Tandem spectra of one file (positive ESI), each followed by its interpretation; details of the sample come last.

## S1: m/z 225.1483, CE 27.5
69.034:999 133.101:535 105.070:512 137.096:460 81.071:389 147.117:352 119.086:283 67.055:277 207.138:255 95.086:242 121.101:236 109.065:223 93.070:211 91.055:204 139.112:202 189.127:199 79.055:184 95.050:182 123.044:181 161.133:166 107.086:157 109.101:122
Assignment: Ion C13H21O3+, likely [M+H]+ of C13H20O3; structure open. (p = 0.99).
Fragment ions: 207.138 C13H19O2+; 189.127 C13H17O+; 161.133 C12H17+; 147.117 C11H15+; 139.112 C9H15O+; 137.096 C9H13O+; 133.101 C10H13+; 123.044 C7H7O2+; 121.101 C9H13+; 119.086 C9H11+; 109.101 C8H13+; 109.065 C7H9O+; 107.086 C8H11+; 105.070 C8H9+; 95.086 C7H11+; 95.050 C6H7O+; 93.070 C7H9+; 91.055 C7H7+; 81.071 C6H9+; 79.055 C6H7+; 69.034 C4H5O+; 67.055 C5H7+

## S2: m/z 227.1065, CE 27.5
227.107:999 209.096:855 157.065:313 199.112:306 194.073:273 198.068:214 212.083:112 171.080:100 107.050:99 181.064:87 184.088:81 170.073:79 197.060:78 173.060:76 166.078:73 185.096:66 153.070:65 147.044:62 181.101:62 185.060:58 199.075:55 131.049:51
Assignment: Ion formula C15H15O2+; adduct and structure open. (p = 0.99).
Fragment ions: 227.107 C15H15O2+ precursor; 212.083 C14H12O2+•; 209.096 C15H13O+; 199.112 C14H15O+; 199.075 C13H11O2+; 198.068 C13H10O2+•; 197.060 C13H9O2+; 194.073 C14H10O+•; 185.096 C13H13O+; 185.060 C12H9O2+; 181.101 C14H13+; 181.064 C13H9O+; 173.060 C11H9O2+; 171.080 C12H11O+; 157.065 C11H9O+; 153.070 C12H9+; 147.044 C9H7O2+; 131.049 C9H7O+; 107.050 C7H7O+

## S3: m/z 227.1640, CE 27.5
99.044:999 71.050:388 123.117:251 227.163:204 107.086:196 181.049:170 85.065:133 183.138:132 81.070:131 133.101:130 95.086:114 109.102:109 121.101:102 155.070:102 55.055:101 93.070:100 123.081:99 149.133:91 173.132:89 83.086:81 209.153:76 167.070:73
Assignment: Ion C13H23O3+, likely [M+H]+ of C13H22O3; structure open. (p = 0.94).
Fragment ions: 227.163 C13H23O3+ precursor; 183.138 C11H19O2+; 173.132 C13H17+; 155.070 C8H11O3+; 149.133 C11H17+; 133.101 C10H13+; 123.117 C9H15+; 123.081 C8H11O+; 121.101 C9H13+; 109.102 C8H13+; 107.086 C8H11+; 99.044 C5H7O2+; 95.086 C7H11+; 93.070 C7H9+; 85.065 C5H9O+; 83.086 C6H11+; 81.070 C6H9+; 71.050 C4H7O+; 55.055 C4H7+

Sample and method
Source given for the study: Carya illinoinensis
Mass spectrometer: Q Exactive
Project: Reference metabolome of Carya illinoinensis, several tissues, redundant spectra removed
